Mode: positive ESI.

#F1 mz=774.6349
86.0962(15) [C5H12N+] | 89.0592(7) | 116.1073(4) [C6H14NO+] | 183.9470(7) | 184.0724(100) [C5H15NO4P+] | 185.0778(10) | 186.0749(8) | 353.2901(3) | 430.8743(7) | 589.4891(4) | 589.5560(14) [C39H73O3+] | 590.5553(3) | 591.5701(22) [C39H75O3+] | 592.5674(8) [C38H74NO3+] | 649.4371(3) | 722.3824(3) | 774.6370(38) [C44H89NO7P+ (precursor)]
Annotation: [M+H]+ of PC O-36:1, C44H88NO7P (rule-based lipid annotation). Only the total of carbons and double bonds is known. Elutes at 501 s.

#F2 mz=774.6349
55.0536(4) [C4H7+] | 57.0326(7) [C3H5O+] | 57.0570(7) | 57.0706(22) [C4H9+] | 60.0806(4) | 69.0703(4) [C5H9+] | 71.0847(8) [C5H11+] | 83.0854(2) | 86.0969(41) [C5H12N+] | 88.0415(11) | 95.0831(4) | 96.0442(2) | 107.0858(3) | 124.9991(9) [C2H6O4P+] | 184.0721(100) [C5H15NO4P+] | 185.0746(12) | 186.0814(2) | 352.2807(4) | 377.2763(10) | 473.2822(7)
Annotation: [M+H]+ of PC O-36:1, C44H88NO7P (rule-based lipid annotation). Elutes at 502 s.

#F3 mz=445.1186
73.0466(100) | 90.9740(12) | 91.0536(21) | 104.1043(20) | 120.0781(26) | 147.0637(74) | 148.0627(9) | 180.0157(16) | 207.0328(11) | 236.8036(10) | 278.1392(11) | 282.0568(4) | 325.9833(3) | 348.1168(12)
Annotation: Not annotated. Elutes at 501 s.

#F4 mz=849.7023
60.0812(16) [C3H10N+] | 86.0960(24) [C5H12N+] | 124.9997(5) [C2H6O4P+] | 133.0873(3) | 156.0592(5) | 184.0150(7) [C7H7NO3P+] | 184.0722(100) [C5H15NO4P+] | 184.2322(3) | 185.0749(11) | 186.0742(3) | 342.1708(3) | 456.2529(3) | 465.1657(2) | 483.1824(1)
Annotation: The ion is C47H98N2O8P+. Class: Glycerophospholipids. Elutes at 500 s.

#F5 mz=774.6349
57.0343(11) [C3H5O+] | 57.0703(17) [C4H9+] | 60.0813(3) | 71.0837(11) | 81.0683(4) | 85.0992(3) | 86.0959(21) [C5H12N+] | 104.1070(5) [C5H14NO+] | 111.0419(3) | 124.9987(20) [C2H6O4P+] | 163.1078(3) | 184.0727(100) [C5H15NO4P+] | 185.0778(2) | 345.9869(4) | 449.2504(3)
Annotation: Lipid: PC O-36:1 (C44H88NO7P, [M+H]+). Sum composition; the individual chains are not resolved. Elutes at 500 s.

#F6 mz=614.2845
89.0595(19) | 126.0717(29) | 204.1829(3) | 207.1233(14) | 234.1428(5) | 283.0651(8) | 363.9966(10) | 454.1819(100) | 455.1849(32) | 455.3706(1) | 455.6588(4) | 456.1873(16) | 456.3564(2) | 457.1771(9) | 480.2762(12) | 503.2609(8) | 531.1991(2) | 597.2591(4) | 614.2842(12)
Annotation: Unknown. Elutes at 503 s.

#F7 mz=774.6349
104.1077(8) [C5H14NO+] | 113.1323(4) [C8H17+] | 184.0732(100) [C5H15NO4P+] | 185.0762(17) | 187.0784(5) | 510.2322(5) | 511.3868(6) | 513.2035(2) | 521.4075(8) | 589.4742(3) | 589.5587(4) | 590.5507(3) | 591.5648(10) | 592.5689(15) | 638.8107(6) | 664.3015(2) | 729.4042(1) | 765.5150(6) | 772.6171(1) | 774.6353(55) [C44H89NO7P+ (precursor)]
Annotation: [M+H]+ of PC O-36:1, C44H88NO7P (rule-based lipid annotation). Elutes at 500 s.

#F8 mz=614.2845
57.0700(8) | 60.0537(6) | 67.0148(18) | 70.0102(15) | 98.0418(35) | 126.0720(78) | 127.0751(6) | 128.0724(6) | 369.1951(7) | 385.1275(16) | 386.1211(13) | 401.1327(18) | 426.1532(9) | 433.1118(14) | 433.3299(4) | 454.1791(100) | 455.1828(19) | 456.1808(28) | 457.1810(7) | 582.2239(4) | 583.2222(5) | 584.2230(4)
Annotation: Unknown. Elutes at 503 s.

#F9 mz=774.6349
86.0958(10) [C5H12N+] | 184.0738(100) [C5H15NO4P+] | 219.1215(8) | 551.3190(4) | 554.3790(10) | 589.5587(5) | 590.5612(2) | 591.5685(20) [C39H75O3+] | 591.7137(4) | 592.5690(33) | 593.5825(9) [C39H77O3+] | 593.7342(1) | 751.1892(3) | 760.5520(3) | 774.6332(73) [C44H89NO7P+ (precursor)]
Annotation: [M+H]+ of PC O-36:1, C44H88NO7P (rule-based lipid annotation). Only the total of carbons and double bonds is known. Elutes at 499 s.

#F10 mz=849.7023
57.0681(9) | 60.0812(9) [C3H10N+] | 71.0718(4) | 71.0857(6) [C5H11+] | 72.0870(11) | 85.0993(8) | 86.0953(26) [C5H12N+] | 95.0834(5) | 104.1052(4) | 124.9984(14) [C4HN2O3+] | 163.0146(3) | 166.0607(3) | 184.0728(100) [C5H15NO4P+] | 246.8594(2) | 275.1842(4) [C14H27O5+] | 299.1100(2) | 531.4041(3) | 543.0125(5) | 673.0989(1) | 758.4161(3)
Annotation: The ion is C47H98N2O8P+. Class: Glycerophospholipids. Elutes at 499 s.

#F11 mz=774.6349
55.0542(7) [C4H7+] | 57.0705(9) [C4H9+] | 60.0510(2) | 69.0703(10) [C5H9+] | 71.0713(4) | 86.0958(26) [C5H12N+] | 89.0593(14) | 98.9815(4) | 103.0426(1) | 121.1013(4) [C9H13+] | 124.9998(15) [C2H6O4P+] | 166.1620(1) | 170.0791(4) | 184.0730(100) [C5H15NO4P+] | 187.0972(2) | 255.2325(3) | 306.1650(2) | 367.1208(4) | 436.2873(7) | 464.2743(2)
Annotation: Level 3: PC O-36:1 | C44H88NO7P | [M+H]+. Sum composition; the individual chains are not resolved. Elutes at 503 s.

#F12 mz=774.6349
184.0348(11) | 184.0729(100) [C5H15NO4P+] | 185.0778(4) | 456.8643(4) | 590.5548(6) | 591.5615(15) | 592.5686(10) [C38H74NO3+] | 709.7542(6) | 774.6374(52) [C44H89NO7P+ (precursor)]
Annotation: Level 3: PC O-36:1 | C44H88NO7P | [M+H]+. Elutes at 497 s.

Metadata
Organism or sample type: Tolypocladium inflatum
MS platform: 6545 Q-TOF LC/MS
Preparation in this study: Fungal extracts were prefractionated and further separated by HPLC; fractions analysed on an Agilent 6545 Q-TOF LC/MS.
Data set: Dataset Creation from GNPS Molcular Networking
